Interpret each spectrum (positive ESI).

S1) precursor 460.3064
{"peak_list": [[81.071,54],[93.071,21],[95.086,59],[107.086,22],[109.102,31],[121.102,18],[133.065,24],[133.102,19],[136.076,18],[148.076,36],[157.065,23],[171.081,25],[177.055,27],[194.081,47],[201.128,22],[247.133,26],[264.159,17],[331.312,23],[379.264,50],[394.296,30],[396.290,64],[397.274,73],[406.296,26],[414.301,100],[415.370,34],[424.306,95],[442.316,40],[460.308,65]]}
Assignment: Formula only (level 4): ion C27H42NO5+; adduct uncertain. It comes off at 474 s.
Fragment ions: 81.071: C6H9+; 93.071: C7H9+; 95.086: C7H11+; 107.086: C8H11+; 109.102: C8H13+; 121.102: C9H13+; 133.065: C9H9O+; 133.102: C10H13+; 136.076: C8H10NO+; 148.076: C9H10NO+; 157.065: C11H9O+; 171.081: C12H11O+; 177.055: C10H9O3+; 194.081: C10H12NO3+; 201.128: C14H17O+; 247.133: C15H19O3+; 264.159: C15H22NO3+; 379.264: C26H35O2+; 394.296: C23H40NO4+; 396.290: C26H38NO2+; 397.274: C26H37O3+; 406.296: C24H40NO4+; 414.301: C26H40NO3+; 460.308: C27H42NO5+ (precursor)

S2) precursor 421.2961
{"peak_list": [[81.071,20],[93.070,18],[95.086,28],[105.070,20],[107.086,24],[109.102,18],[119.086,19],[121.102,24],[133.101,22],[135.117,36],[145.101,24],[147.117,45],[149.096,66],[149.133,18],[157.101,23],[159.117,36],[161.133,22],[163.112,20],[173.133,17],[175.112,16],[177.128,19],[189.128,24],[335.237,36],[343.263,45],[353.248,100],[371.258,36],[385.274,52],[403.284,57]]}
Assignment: Best formula C25H40O5 as [M+H]+; not identified further. It comes off at 494 s.
Fragment ions: 81.071: C6H9+; 93.070: C7H9+; 95.086: C7H11+; 105.070: C8H9+; 107.086: C8H11+; 109.102: C8H13+; 119.086: C9H11+; 121.102: C9H13+; 133.101: C10H13+; 135.117: C10H15+; 145.101: C11H13+; 147.117: C11H15+; 149.096: C10H13O+; 149.133: C11H17+; 157.101: C12H13+; 159.117: C12H15+; 161.133: C12H17+; 163.112: C11H15O+; 173.133: C13H17+; 175.112: C12H15O+; 177.128: C12H17O+; 189.128: C13H17O+; 335.237: C24H31O+; 343.263: C23H35O2+; 353.248: C24H33O2+; 371.258: C24H35O3+; 385.274: C25H37O3+; 403.284: C25H39O4+

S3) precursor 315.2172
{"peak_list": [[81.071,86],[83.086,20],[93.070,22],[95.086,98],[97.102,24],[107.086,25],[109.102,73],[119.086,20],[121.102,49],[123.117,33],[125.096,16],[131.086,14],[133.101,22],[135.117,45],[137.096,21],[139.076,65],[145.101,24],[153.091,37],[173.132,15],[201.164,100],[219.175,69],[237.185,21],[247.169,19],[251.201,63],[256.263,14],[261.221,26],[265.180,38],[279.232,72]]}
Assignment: Likely formula C17H30O5 ([M+H]+, ion C17H31O5+). Confidence 0.97. It comes off at 482 s.
Fragment ions: 81.071: C6H9+; 83.086: C6H11+; 93.070: C7H9+; 95.086: C7H11+; 97.102: C7H13+; 107.086: C8H11+; 109.102: C8H13+; 119.086: C9H11+; 121.102: C9H13+; 123.117: C9H15+; 125.096: C8H13O+; 131.086: C10H11+; 133.101: C10H13+; 135.117: C10H15+; 137.096: C9H13O+; 139.076: C8H11O2+; 145.101: C11H13+; 153.091: C9H13O2+; 173.132: C13H17+; 201.164: C15H21+; 219.175: C15H23O+; 237.185: C15H25O2+; 247.169: C16H23O2+; 251.201: C16H27O2+; 265.180: C16H25O3+

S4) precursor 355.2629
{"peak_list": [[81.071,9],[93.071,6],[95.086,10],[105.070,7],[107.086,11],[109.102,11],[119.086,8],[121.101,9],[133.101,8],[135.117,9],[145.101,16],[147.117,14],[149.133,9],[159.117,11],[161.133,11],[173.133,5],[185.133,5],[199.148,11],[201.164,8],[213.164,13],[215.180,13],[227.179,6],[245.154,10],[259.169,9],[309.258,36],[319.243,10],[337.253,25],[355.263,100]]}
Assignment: The ion is C24H35O2+. Possibly formed in the source. Confidence 1.00. It comes off at 463 s.
Fragment ions: 81.071: C6H9+; 93.071: C7H9+; 95.086: C7H11+; 105.070: C8H9+; 107.086: C8H11+; 109.102: C8H13+; 119.086: C9H11+; 121.101: C9H13+; 133.101: C10H13+; 135.117: C10H15+; 145.101: C11H13+; 147.117: C11H15+; 149.133: C11H17+; 159.117: C12H15+; 161.133: C12H17+; 173.133: C13H17+; 185.133: C14H17+; 199.148: C15H19+; 201.164: C15H21+; 213.164: C16H21+; 215.180: C16H23+; 227.179: C17H23+; 245.154: C16H21O2+; 259.169: C17H23O2+; 309.258: C23H33+; 319.243: C24H31+; 337.253: C24H33O+; 355.263: C24H35O2+ (precursor)

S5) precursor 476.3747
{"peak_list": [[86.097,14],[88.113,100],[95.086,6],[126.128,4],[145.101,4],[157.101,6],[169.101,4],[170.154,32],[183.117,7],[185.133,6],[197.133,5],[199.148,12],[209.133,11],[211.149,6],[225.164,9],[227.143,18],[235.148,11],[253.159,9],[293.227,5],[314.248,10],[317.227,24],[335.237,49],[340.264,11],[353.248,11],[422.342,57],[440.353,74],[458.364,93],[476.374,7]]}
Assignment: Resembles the [M+H]+ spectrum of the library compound (CC(CCC(=O)OCC(C)(C)N)C1CCC2C3C(=O)CC4CC(O)CCC4(C)C3CC(O)C12C, m/z 478.3527); the precursor differs by +CH2 -O. Likely C29H49NO4, observed as [M+H]+. Treat the relationship as a lead only. It comes off at 479 s.
Fragment ions: 88.113: C5H14N+; 95.086: C7H11+; 145.101: C11H13+; 157.101: C12H13+; 169.101: C13H13+; 170.154: C10H20NO+; 183.117: C14H15+; 185.133: C14H17+; 197.133: C15H17+; 199.148: C15H19+; 209.133: C16H17+; 211.149: C16H19+; 225.164: C17H21+; 227.143: C16H19O+; 235.148: C18H19+; 253.159: C18H21O+; 422.342: C29H44NO+; 440.353: C29H46NO2+; 458.364: C29H48NO3+; 476.374: C29H50NO4+ (precursor)

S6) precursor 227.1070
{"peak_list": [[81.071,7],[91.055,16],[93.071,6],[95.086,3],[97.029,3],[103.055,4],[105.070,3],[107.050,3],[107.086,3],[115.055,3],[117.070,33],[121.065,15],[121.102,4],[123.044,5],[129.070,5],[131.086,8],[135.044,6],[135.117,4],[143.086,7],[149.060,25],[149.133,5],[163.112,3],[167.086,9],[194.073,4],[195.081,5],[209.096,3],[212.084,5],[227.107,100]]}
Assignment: The ion is C15H15O2+. Confidence 1.00. It comes off at 497 s.
Fragment ions: 81.071: C6H9+; 91.055: C7H7+; 93.071: C7H9+; 95.086: C7H11+; 97.029: C5H5O2+; 103.055: C8H7+; 105.070: C8H9+; 107.050: C7H7O+; 107.086: C8H11+; 115.055: C9H7+; 117.070: C9H9+; 121.065: C8H9O+; 123.044: C7H7O2+; 129.070: C10H9+; 131.086: C10H11+; 135.044: C8H7O2+; 143.086: C11H11+; 149.060: C9H9O2+; 167.086: C13H11+; 194.073: C14H10O+•; 195.081: C14H11O+; 209.096: C15H13O+; 212.084: C14H12O2+•; 227.107: C15H15O2+ (precursor)

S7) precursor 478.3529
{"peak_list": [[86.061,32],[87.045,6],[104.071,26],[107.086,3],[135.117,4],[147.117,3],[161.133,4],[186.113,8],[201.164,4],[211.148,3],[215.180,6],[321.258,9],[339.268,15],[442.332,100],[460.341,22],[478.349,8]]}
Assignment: Likely formula C28H47NO5 ([M+H]+, ion C28H48NO5+). Class: Steroids and steroid derivatives. Confidence 0.95. It comes off at 466 s.
Fragment ions: 86.061: C4H8NO+; 87.045: C4H7O2+; 104.071: C4H10NO2+; 186.113: C9H16NO3+; 215.180: C16H23+; 442.332: C28H44NO3+; 460.341: C28H46NO4+; 478.349: C28H48NO5+ (precursor)
Possible structures for C28H47NO5 [M+H]+ (probability): CC(CCC(=O)NCCCC(=O)O)C1CCC2C3CCC4CC(O)CCC4(C)C3CC(O)C12C (in silico) 12%; something else 88%

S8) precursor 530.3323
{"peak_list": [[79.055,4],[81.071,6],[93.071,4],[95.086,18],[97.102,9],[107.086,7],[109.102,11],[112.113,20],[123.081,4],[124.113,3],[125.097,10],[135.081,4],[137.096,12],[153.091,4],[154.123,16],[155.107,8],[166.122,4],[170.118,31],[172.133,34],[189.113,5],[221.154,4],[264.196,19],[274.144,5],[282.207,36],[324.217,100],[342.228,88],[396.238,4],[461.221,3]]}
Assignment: Ion formula probably C27H48NO9+. Confidence 0.69. It comes off at 465 s.
Fragment ions: 79.055: C6H7+; 81.071: C6H9+; 93.071: C7H9+; 95.086: C7H11+; 97.102: C7H13+; 107.086: C8H11+; 109.102: C8H13+; 112.113: C7H14N+; 125.097: C8H13O+; 137.096: C9H13O+; 154.123: C9H16NO+; 155.107: C9H15O2+; 170.118: C9H16NO2+; 172.133: C9H18NO2+; 189.113: C9H17O4+; 264.196: C16H26NO2+; 274.144: C16H20NO3+; 282.207: C16H28NO3+; 324.217: C18H30NO4+; 342.228: C18H32NO5+

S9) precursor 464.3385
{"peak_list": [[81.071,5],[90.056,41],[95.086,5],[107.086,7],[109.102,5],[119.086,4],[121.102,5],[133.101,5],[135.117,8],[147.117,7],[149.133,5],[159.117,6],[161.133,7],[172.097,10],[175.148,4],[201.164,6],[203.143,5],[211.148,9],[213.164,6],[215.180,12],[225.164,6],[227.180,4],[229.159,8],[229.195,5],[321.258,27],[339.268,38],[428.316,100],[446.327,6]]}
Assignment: [M+H]+ of Ala-DCA (C27H45NO5); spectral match. CC(NC(=O)CCC(C)C1CCC2C3CCC4CC(O)CCC4(C)C3CC(O)C12C)C(=O)O The isomer Ala-HDCA (CC(NC(=O)CCC(C)C1CCC2C3CC(O)C4CC(O)CCC4(C)C3CCC12C)C(=O)O) fits about as well. It comes off at 473 s.
Fragment ions: 81.071: C6H9+; 90.056: C3H8NO2+; 95.086: C7H11+; 107.086: C8H11+; 109.102: C8H13+; 119.086: C9H11+; 121.102: C9H13+; 133.101: C10H13+; 135.117: C10H15+; 147.117: C11H15+; 149.133: C11H17+; 159.117: C12H15+; 161.133: C12H17+; 172.097: C8H14NO3+; 175.148: C13H19+; 201.164: C15H21+; 203.143: C14H19O+; 211.148: C16H19+; 213.164: C16H21+; 215.180: C16H23+; 225.164: C17H21+; 227.180: C17H23+; 229.159: C16H21O+; 229.195: C17H25+; 321.258: C24H33+; 339.268: C24H35O+; 428.316: C27H42NO3+; 446.327: C27H44NO4+

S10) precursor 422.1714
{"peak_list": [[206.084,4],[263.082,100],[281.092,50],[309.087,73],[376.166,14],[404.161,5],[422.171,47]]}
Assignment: Likely formula C23H23N3O5 ([M+H]+, ion C23H24N3O5+). Confidence 0.88. It comes off at 463 s.
Fragment ions: 263.082: C16H11N2O2+; 281.092: C16H13N2O3+; 309.087: C17H13N2O4+; 376.166: C22H22N3O3+; 404.161: C23H22N3O4+; 422.171: C23H24N3O5+ (precursor)
Possible structures for C23H23N3O5 [M+H]+ (probability): CC(C)CC(NC(=O)c1cc2c([nH]c3ccccc32)c(-c2ccc(CO)o2)n1)C(=O)O (in silico) 11%; CCC(C)C(NC(=O)c1cc2c([nH]c3ccccc32)c(-c2ccc(CO)o2)n1)C(=O)O (in silico) 8%; something else 81%

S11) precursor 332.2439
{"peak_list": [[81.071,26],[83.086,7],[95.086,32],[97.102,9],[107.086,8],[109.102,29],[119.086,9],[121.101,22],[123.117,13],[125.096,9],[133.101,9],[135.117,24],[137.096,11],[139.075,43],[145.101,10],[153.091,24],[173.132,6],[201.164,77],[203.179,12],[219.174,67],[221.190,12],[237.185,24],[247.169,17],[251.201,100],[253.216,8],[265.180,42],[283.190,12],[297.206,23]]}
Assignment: The ion is C17H34NO5+. Confidence 1.00. It comes off at 481 s.
Fragment ions: 81.071: C6H9+; 83.086: C6H11+; 95.086: C7H11+; 97.102: C7H13+; 107.086: C8H11+; 109.102: C8H13+; 119.086: C9H11+; 121.101: C9H13+; 123.117: C9H15+; 125.096: C8H13O+; 133.101: C10H13+; 135.117: C10H15+; 137.096: C9H13O+; 139.075: C8H11O2+; 145.101: C11H13+; 153.091: C9H13O2+; 173.132: C13H17+; 201.164: C15H21+; 203.179: C15H23+; 219.174: C15H23O+; 221.190: C15H25O+; 237.185: C15H25O2+; 247.169: C16H23O2+; 251.201: C16H27O2+; 253.216: C16H29O2+; 265.180: C16H25O3+; 283.190: C16H27O4+; 297.206: C17H29O4+

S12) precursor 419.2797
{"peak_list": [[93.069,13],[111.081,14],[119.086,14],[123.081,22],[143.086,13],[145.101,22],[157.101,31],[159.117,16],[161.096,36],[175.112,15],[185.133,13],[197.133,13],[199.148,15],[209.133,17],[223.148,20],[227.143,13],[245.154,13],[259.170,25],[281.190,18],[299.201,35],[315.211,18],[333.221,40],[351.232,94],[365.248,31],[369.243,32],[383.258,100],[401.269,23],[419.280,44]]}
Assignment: Likely formula C25H38O5 ([M+H]+, ion C25H39O5+). Class: Steroids and steroid derivatives. Confidence 0.71. It comes off at 468 s.
Fragment ions: 93.069: C7H9+; 111.081: C7H11O+; 119.086: C9H11+; 123.081: C8H11O+; 143.086: C11H11+; 145.101: C11H13+; 157.101: C12H13+; 159.117: C12H15+; 161.096: C11H13O+; 175.112: C12H15O+; 185.133: C14H17+; 197.133: C15H17+; 199.148: C15H19+; 209.133: C16H17+; 223.148: C17H19+; 227.143: C16H19O+; 245.154: C16H21O2+; 259.170: C17H23O2+; 299.201: C20H27O2+; 315.211: C24H27+; 333.221: C24H29O+; 351.232: C24H31O2+; 365.248: C25H33O2+; 369.243: C24H33O3+; 383.258: C25H35O3+; 401.269: C25H37O4+; 419.280: C25H39O5+ (precursor)

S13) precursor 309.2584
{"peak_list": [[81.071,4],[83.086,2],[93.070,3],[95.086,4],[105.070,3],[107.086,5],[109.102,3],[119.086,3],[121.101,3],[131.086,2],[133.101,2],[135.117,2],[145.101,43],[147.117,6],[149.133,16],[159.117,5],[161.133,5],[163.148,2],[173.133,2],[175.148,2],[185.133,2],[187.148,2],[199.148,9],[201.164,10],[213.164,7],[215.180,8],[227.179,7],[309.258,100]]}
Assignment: The ion is C23H33+. Possibly formed in the source. Confidence 0.97. It comes off at 484 s.
Fragment ions: 81.071: C6H9+; 93.070: C7H9+; 95.086: C7H11+; 105.070: C8H9+; 107.086: C8H11+; 109.102: C8H13+; 119.086: C9H11+; 121.101: C9H13+; 131.086: C10H11+; 133.101: C10H13+; 145.101: C11H13+; 147.117: C11H15+; 149.133: C11H17+; 159.117: C12H15+; 161.133: C12H17+; 173.133: C13H17+; 187.148: C14H19+; 199.148: C15H19+; 201.164: C15H21+; 213.164: C16H21+; 215.180: C16H23+; 227.179: C17H23+; 309.258: C23H33+ (precursor)

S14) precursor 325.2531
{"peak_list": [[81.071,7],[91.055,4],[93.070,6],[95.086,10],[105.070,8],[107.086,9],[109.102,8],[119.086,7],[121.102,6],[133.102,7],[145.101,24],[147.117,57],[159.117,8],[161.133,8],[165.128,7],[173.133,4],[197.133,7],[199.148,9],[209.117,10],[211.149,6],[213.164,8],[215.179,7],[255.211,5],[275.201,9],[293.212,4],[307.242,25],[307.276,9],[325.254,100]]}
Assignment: The ion is C23H33O+. Confidence 0.99. It comes off at 494 s.
Fragment ions: 81.071: C6H9+; 91.055: C7H7+; 93.070: C7H9+; 95.086: C7H11+; 105.070: C8H9+; 107.086: C8H11+; 109.102: C8H13+; 119.086: C9H11+; 121.102: C9H13+; 133.102: C10H13+; 145.101: C11H13+; 147.117: C11H15+; 159.117: C12H15+; 161.133: C12H17+; 165.128: C11H17O+; 173.133: C13H17+; 197.133: C15H17+; 199.148: C15H19+; 211.149: C16H19+; 213.164: C16H21+; 215.179: C16H23+; 255.211: C19H27+; 307.242: C23H31+; 325.254: C23H33O+ (precursor)

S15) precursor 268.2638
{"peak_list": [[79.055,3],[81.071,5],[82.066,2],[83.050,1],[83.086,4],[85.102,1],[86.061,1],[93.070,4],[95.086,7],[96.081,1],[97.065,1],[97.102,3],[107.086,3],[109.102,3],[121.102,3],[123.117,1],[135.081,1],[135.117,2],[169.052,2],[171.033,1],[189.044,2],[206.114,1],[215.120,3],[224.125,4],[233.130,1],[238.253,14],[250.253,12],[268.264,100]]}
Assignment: The ion is C17H34NO+. Confidence 1.00. It comes off at 497 s.
Fragment ions: 79.055: C6H7+; 81.071: C6H9+; 82.066: C5H8N+; 83.050: C5H7O+; 83.086: C6H11+; 85.102: C6H13+; 86.061: C4H8NO+; 93.070: C7H9+; 95.086: C7H11+; 96.081: C6H10N+; 97.065: C6H9O+; 97.102: C7H13+; 107.086: C8H11+; 109.102: C8H13+; 121.102: C9H13+; 123.117: C9H15+; 135.117: C10H15+; 238.253: C16H32N+; 250.253: C17H32N+; 268.264: C17H34NO+ (precursor)

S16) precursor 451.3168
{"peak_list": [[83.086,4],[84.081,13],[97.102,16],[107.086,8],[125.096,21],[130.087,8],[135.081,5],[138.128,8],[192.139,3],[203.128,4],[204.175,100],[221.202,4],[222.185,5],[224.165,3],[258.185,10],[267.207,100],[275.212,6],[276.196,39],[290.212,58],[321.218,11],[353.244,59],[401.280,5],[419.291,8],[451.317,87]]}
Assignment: Likely formula C25H42N2O5 ([M+H]+, ion C25H43N2O5+). Confidence 0.74. It comes off at 492 s.
Fragment ions: 83.086: C6H11+; 84.081: C5H10N+; 97.102: C7H13+; 107.086: C8H11+; 125.096: C8H13O+; 130.087: C6H12NO2+; 135.081: C9H11O+; 138.128: C9H16N+; 203.128: C10H19O4+; 204.175: C14H22N+; 221.202: C14H25N2+; 222.185: C14H24NO+; 258.185: C17H24NO+; 267.207: C15H27N2O2+; 275.212: C17H27N2O+; 276.196: C17H26NO2+; 290.212: C18H28NO2+; 321.218: C18H29N2O3+; 353.244: C19H33N2O4+; 401.280: C24H37N2O3+; 419.291: C24H39N2O4+; 451.317: C25H43N2O5+ (precursor)

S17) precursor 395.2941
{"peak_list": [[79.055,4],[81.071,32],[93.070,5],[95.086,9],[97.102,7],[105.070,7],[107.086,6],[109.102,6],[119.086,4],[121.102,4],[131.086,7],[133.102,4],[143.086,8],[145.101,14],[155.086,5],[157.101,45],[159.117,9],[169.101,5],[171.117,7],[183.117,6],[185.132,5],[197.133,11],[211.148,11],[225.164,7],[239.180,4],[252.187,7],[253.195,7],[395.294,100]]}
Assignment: The ion is C27H39O2+. Class: Steroids and steroid derivatives. Confidence 1.00. It comes off at 467 s.
Fragment ions: 79.055: C6H7+; 81.071: C6H9+; 93.070: C7H9+; 95.086: C7H11+; 97.102: C7H13+; 105.070: C8H9+; 107.086: C8H11+; 109.102: C8H13+; 119.086: C9H11+; 121.102: C9H13+; 131.086: C10H11+; 133.102: C10H13+; 143.086: C11H11+; 145.101: C11H13+; 155.086: C12H11+; 157.101: C12H13+; 159.117: C12H15+; 169.101: C13H13+; 171.117: C13H15+; 183.117: C14H15+; 185.132: C14H17+; 197.133: C15H17+; 211.148: C16H19+; 225.164: C17H21+; 239.180: C18H23+; 252.187: C19H24+•; 253.195: C19H25+; 395.294: C27H39O2+ (precursor)

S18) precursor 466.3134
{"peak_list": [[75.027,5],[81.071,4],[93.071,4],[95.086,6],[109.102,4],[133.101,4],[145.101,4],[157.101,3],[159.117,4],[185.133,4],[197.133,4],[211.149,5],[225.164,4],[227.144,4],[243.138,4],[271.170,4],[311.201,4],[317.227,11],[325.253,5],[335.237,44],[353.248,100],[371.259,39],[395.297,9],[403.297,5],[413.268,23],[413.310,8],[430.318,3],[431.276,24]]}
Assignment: Likely formula C26H40O6 ([M+NH4]+, ion C26H44NO6+). Confidence 0.98. It comes off at 470 s.
Fragment ions: 81.071: C6H9+; 93.071: C7H9+; 95.086: C7H11+; 159.117: C12H15+; 197.133: C15H17+; 211.149: C16H19+; 225.164: C17H21+; 227.144: C16H19O+; 317.227: C24H29+; 325.253: C23H33O+; 335.237: C24H31O+; 353.248: C24H33O2+; 371.259: C24H35O3+; 413.268: C26H37O4+
Possible structures for C26H40O6 [M+NH4]+ (probability): CC(=O)OC1CC2CC(O)CCC2(C)C2CC(=O)C3(C)C(C(C)CCC(=O)O)CCC3C12 9%; CC(CCC(=O)OCCO)C1CCC2C3C(=O)CC4CC(O)CCC4(C)C3CC(=O)C12C 6%; something else 85%

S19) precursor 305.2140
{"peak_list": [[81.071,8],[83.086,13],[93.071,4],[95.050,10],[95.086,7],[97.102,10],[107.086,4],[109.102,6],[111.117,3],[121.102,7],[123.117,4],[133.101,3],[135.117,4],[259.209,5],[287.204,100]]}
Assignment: Likely formula C16H32O3S ([M+H]+, ion C16H33O3S+). Confidence 0.93. It comes off at 482 s.
Fragment ions: 81.071: C6H9+; 83.086: C6H11+; 93.071: C7H9+; 95.050: C6H7O+; 95.086: C7H11+; 97.102: C7H13+; 107.086: C8H11+; 109.102: C8H13+; 121.102: C9H13+; 123.117: C9H15+; 259.209: C15H31OS+; 287.204: C16H31O2S+

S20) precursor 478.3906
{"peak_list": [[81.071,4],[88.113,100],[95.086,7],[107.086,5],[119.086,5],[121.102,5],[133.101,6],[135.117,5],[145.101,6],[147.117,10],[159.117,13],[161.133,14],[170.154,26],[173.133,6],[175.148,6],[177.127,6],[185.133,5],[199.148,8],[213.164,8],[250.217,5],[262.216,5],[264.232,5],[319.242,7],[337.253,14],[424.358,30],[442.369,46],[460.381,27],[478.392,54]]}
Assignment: The ion is C29H52NO4+. Class: Steroids and steroid derivatives. Confidence 0.99. It comes off at 485 s.
Fragment ions: 81.071: C6H9+; 88.113: C5H14N+; 95.086: C7H11+; 107.086: C8H11+; 119.086: C9H11+; 121.102: C9H13+; 133.101: C10H13+; 135.117: C10H15+; 145.101: C11H13+; 147.117: C11H15+; 159.117: C12H15+; 161.133: C12H17+; 170.154: C10H20NO+; 173.133: C13H17+; 175.148: C13H19+; 177.127: C12H17O+; 185.133: C14H17+; 199.148: C15H19+; 213.164: C16H21+; 250.217: C16H28NO+; 262.216: C17H28NO+; 264.232: C17H30NO+; 424.358: C29H46NO+; 442.369: C29H48NO2+; 460.381: C29H50NO3+; 478.392: C29H52NO4+ (precursor)

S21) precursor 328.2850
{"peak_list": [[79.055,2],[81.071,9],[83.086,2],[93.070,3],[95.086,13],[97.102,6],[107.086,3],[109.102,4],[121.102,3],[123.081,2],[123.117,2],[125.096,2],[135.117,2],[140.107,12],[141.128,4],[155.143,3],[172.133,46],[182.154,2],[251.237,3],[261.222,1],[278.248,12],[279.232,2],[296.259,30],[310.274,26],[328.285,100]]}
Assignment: Likely formula C19H37NO3 ([M+H]+, ion C19H38NO3+). Confidence 0.82. It comes off at 464 s.
Fragment ions: 79.055: C6H7+; 81.071: C6H9+; 83.086: C6H11+; 93.070: C7H9+; 95.086: C7H11+; 97.102: C7H13+; 107.086: C8H11+; 109.102: C8H13+; 121.102: C9H13+; 123.081: C8H11O+; 123.117: C9H15+; 125.096: C8H13O+; 135.117: C10H15+; 140.107: C8H14NO+; 141.128: C9H17O+; 155.143: C10H19O+; 172.133: C9H18NO2+; 182.154: C11H20NO+; 251.237: C17H31O+; 278.248: C18H32NO+; 279.232: C18H31O2+; 296.259: C18H34NO2+; 310.274: C19H36NO2+; 328.285: C19H38NO3+ (precursor)

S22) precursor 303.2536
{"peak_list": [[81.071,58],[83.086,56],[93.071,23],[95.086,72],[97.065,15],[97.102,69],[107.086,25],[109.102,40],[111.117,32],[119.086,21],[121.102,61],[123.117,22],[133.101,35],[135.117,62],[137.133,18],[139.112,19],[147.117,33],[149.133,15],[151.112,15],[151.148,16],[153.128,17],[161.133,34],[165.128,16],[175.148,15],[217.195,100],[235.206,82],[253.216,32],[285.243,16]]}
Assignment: Likely formula C17H34O4 ([M+H]+, ion C17H35O4+). Class: Fatty Acyls. Confidence 0.99. It comes off at 472 s.
Fragment ions: 81.071: C6H9+; 83.086: C6H11+; 93.071: C7H9+; 95.086: C7H11+; 97.065: C6H9O+; 97.102: C7H13+; 107.086: C8H11+; 109.102: C8H13+; 111.117: C8H15+; 119.086: C9H11+; 121.102: C9H13+; 123.117: C9H15+; 133.101: C10H13+; 135.117: C10H15+; 137.133: C10H17+; 139.112: C9H15O+; 147.117: C11H15+; 149.133: C11H17+; 151.112: C10H15O+; 151.148: C11H19+; 153.128: C10H17O+; 161.133: C12H17+; 165.128: C11H17O+; 217.195: C16H25+; 235.206: C16H27O+; 253.216: C16H29O2+; 285.243: C17H33O3+
Possible structures for C17H34O4 [M+H]+ (probability): methyl 10,16-dihydroxyhexadecanoate, COC(=O)CCCCCCCCC(O)CCCCCCO 28%; methyl 9,16-dihydroxyhexadecanoate, COC(=O)CCCCCCCC(O)CCCCCCCO 14%; methyl 7,16-dihydroxyhexadecanoate, COC(=O)CCCCCC(O)CCCCCCCCCO 4%; methyl 8,16-dihydroxyhexadecanoate, COC(=O)CCCCCCC(O)CCCCCCCCO 3%; something else 51%

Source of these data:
Organism: Mus musculus
Acquired on: Q Exactive
Preparation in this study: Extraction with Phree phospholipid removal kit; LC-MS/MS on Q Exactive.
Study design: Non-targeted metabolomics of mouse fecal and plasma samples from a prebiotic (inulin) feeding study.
Material: feces
Extract: Phree phospholipid removal kit
Treatment: inulin prebiotic
Dataset: Plasma and Fecal Samples
Tags: metabolomics, plasma
